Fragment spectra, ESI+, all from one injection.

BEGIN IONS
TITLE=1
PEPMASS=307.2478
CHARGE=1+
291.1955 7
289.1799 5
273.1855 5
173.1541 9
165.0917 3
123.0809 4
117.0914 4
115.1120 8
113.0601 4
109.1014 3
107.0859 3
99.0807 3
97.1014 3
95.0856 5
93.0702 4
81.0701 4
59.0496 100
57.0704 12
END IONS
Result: C16H35O5+; most likely C16H34O5 as [M+H]+. No structure assigned. Likely class: Organooxygen compounds. (p = 0.92). RT 4.5 min.
Chance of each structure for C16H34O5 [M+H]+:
CCCCOCC(C)OCC(C)OCC(C)OCC(C)O: 30%
3-[3-[3-(3-butoxypropoxy)propoxy]propoxy]propan-1-ol, CCCCOCCCOCCCOCCCOCCCO: 24%
2-[2-[2-(2-butoxypropoxy)propoxy]propoxy]propan-1-ol, CCCCOC(C)COC(C)COC(C)COC(C)CO: 5%
none of these: 41%
Peaks:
57.0704 C4H9+
59.0496 C3H7O+
93.0702 C7H9+
95.0856 C7H11+
115.1120 C7H15O+
117.0914 C6H13O2+
123.0809 C8H11O+
173.1541 C10H21O2+

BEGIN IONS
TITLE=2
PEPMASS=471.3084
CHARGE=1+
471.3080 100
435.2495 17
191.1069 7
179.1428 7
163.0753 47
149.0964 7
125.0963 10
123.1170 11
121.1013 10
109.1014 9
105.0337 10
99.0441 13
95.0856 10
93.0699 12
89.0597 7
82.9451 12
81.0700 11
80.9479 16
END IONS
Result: Ion formula C27H44NaO5+; adduct and structure open. This ion alone may not settle the call. (p = 0.96). RT 4.7 min.
Peaks:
81.0700 C6H9+
93.0699 C7H9+
95.0856 C7H11+
99.0441 C5H7O2+
105.0337 C7H5O+
109.1014 C8H13+
121.1013 C9H13+
123.1170 C9H15+
125.0963 C8H13O+
149.0964 C10H13O+
163.0753 C10H11O2+
179.1428 C12H19O+
191.1069 C12H15O2+
471.3080 C27H44NaO5+ precursor

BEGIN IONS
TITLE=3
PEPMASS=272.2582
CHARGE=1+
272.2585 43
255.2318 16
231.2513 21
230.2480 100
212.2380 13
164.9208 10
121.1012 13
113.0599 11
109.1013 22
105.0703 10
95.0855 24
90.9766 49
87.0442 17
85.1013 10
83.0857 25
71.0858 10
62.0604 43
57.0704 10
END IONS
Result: Fragments are those of a N-acylethanolamine. Mass fits NAE 14:0, C16H33NO2, as [M+H]+. The spectrum gives chain length, not branching or attachment site. RT 5.5 min.
Peaks:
57.0704 C4H9+
62.0604 C2H8NO+
71.0858 C5H11+
83.0857 C6H11+
85.1013 C6H13+
87.0442 C4H7O2+
95.0855 C7H11+
105.0703 C8H9+
109.1013 C8H13+
113.0599 C6H9O2+
121.1012 C9H13+
212.2380 C14H30N+ (C2H4O2 lost)
230.2480 C14H32NO+ (C2H2O lost)
255.2318 C16H31O2+ (NH3 lost)
272.2585 C16H34NO2+ precursor

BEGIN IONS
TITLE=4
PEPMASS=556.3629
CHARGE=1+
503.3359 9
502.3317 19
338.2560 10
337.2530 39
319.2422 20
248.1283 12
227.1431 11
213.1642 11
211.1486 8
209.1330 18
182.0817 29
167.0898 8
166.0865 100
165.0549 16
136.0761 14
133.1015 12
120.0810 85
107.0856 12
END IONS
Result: Tentative: Phe-CA (C33H49NO6, [M+H]+), CC(CCC(=O)NC(Cc1ccccc1)C(=O)O)C1CCC2C3C(O)CC4CC(O)CCC4(C)C3CC(O)C12C, or a close isomer. The isomer Phe-gMCA (CC(CCC(=O)NC(Cc1ccccc1)C(=O)O)C1CCC2C3C(O)C(O)C4CC(O)CCC4(C)C3CCC12C) fits about as well. RT 4.6 min.
Peaks:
107.0856 C8H11+
120.0810 C8H10N+
133.1015 C10H13+
166.0865 C9H12NO2+
209.1330 C16H17+
211.1486 C16H19+
213.1642 C16H21+
227.1431 C16H19O+
248.1283 C14H18NO3+
319.2422 C24H31+
337.2530 C24H33O+
502.3317 C33H44NO3+ (3 H2O lost)

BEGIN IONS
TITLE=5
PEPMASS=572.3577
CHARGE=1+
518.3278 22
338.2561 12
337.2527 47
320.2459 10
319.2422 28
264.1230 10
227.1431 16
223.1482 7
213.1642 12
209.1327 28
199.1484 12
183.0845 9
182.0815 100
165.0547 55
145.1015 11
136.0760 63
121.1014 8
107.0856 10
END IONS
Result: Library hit: Tyr-CA; C33H49NO7; [M+H]+; CC(CCC(=O)NC(Cc1ccc(O)cc1)C(=O)O)C1CCC2C3C(O)CC4CC(O)CCC4(C)C3CC(O)C12C. Could also be Tyr-aMCA (CC(CCC(=O)NC(Cc1ccc(O)cc1)C(=O)O)C1CCC2C3C(O)C(O)C4CC(O)CCC4(C)C3CCC12C). RT 4.1 min.
Peaks:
107.0856 C8H11+
136.0760 C8H10NO+
145.1015 C11H13+
165.0547 C9H9O3+
182.0815 C9H12NO3+
199.1484 C15H19+
209.1327 C16H17+
213.1642 C16H21+
223.1482 C17H19+
227.1431 C16H19O+
264.1230 C14H18NO4+
319.2422 C24H31+
337.2527 C24H33O+
518.3278 C33H44NO4+ (3 H2O lost)

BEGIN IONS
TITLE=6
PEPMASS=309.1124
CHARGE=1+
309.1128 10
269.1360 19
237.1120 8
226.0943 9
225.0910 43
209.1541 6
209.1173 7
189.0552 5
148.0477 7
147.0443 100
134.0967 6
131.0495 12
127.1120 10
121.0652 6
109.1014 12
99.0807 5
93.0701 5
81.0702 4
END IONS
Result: C19H17O4+; most likely C19H16O4 as [M+H]+. No structure assigned. (p = 0.93). RT 4.6 min.
Chance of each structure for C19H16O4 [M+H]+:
Bisdemethoxycurcumin, O=C(C=Cc1ccc(O)cc1)CC(=O)C=Cc1ccc(O)cc1: 22%
5-hydroxy-1,7-bis(2-hydroxyphenyl)hepta-1,4,6-trien-3-one, O=C(C=Cc1ccccc1O)C=C(O)C=Cc1ccccc1O: 5%
none of these: 73%
Peaks:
81.0702 C6H9+
93.0701 C7H9+
121.0652 C8H9O+
131.0495 C9H7O+
147.0443 C9H7O2+
189.0552 C11H9O3+
225.0910 C15H13O2+ (C4H4O2 lost)
309.1128 C19H17O4+ precursor

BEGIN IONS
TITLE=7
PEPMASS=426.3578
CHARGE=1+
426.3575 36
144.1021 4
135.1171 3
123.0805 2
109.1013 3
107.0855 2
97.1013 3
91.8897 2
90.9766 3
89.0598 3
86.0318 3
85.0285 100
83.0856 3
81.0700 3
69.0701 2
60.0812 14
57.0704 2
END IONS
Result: Ion formula C25H48NO4+; adduct and structure open. Likely class: Fatty Acyls. (p = 1.00). RT 5.5 min.
Peaks:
60.0812 C3H10N+
85.0285 C4H5O2+
426.3575 C25H48NO4+ precursor

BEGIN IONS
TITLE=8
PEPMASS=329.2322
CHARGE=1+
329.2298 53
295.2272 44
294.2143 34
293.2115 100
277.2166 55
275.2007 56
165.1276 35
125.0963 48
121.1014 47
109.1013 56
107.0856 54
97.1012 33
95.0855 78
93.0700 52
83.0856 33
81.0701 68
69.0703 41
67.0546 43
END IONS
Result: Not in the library, but it fragments like FA 18:2;O offset by +31.9898 = +O2. Ion C18H33O5+, neutral C18H32O5. The scaffold is a hypothesis. RT 4.5 min.
Peaks:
67.0546 C5H7+
69.0703 C5H9+
81.0701 C6H9+
83.0856 C6H11+
93.0700 C7H9+
95.0855 C7H11+
97.1012 C7H13+
107.0856 C8H11+
109.1013 C8H13+
121.1014 C9H13+
125.0963 C8H13O+
275.2007 C18H27O2+ (3 H2O lost)
293.2115 C18H29O3+ (2 H2O lost)
329.2298 C18H33O5+ precursor

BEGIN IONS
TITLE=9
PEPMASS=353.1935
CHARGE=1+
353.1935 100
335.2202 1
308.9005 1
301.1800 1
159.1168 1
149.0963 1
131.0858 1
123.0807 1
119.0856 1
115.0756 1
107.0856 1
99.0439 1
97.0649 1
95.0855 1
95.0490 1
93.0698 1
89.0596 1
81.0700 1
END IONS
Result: C17H30NaO6+; most likely C17H30O6 as [M+Na]+. No structure assigned. This ion alone may not settle the call. (p = 0.91). RT 4.4 min.
Peaks:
81.0700 C6H9+
89.0596 C4H9O2+
93.0698 C7H9+
95.0490 C6H7O+
95.0855 C7H11+
97.0649 C6H9O+
99.0439 C5H7O2+
107.0856 C8H11+
115.0756 C6H11O2+
119.0856 C9H11+
123.0807 C8H11O+
131.0858 C10H11+
149.0963 C10H13O+
159.1168 C12H15+
353.1935 C17H30NaO6+ precursor

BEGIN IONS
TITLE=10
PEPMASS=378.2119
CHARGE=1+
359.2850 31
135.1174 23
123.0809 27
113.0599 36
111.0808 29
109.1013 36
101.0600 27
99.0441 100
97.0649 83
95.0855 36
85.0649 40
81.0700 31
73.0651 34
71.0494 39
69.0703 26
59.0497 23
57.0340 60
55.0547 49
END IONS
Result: Ion formula C17H32NO8+; adduct and structure open. (p = 0.91). RT 4.9 min.
Chance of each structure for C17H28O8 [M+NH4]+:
C(OCC(COCC1CO1)(COCC1CO1)COCC1CO1)C1CO1: 12%
none of these: 88%
Peaks:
55.0547 C4H7+
57.0340 C3H5O+
59.0497 C3H7O+
69.0703 C5H9+
71.0494 C4H7O+
73.0651 C4H9O+
81.0700 C6H9+
85.0649 C5H9O+
95.0855 C7H11+
97.0649 C6H9O+
99.0441 C5H7O2+
101.0600 C5H9O2+
109.1013 C8H13+
111.0808 C7H11O+
113.0599 C6H9O2+
123.0809 C8H11O+
135.1174 C10H15+
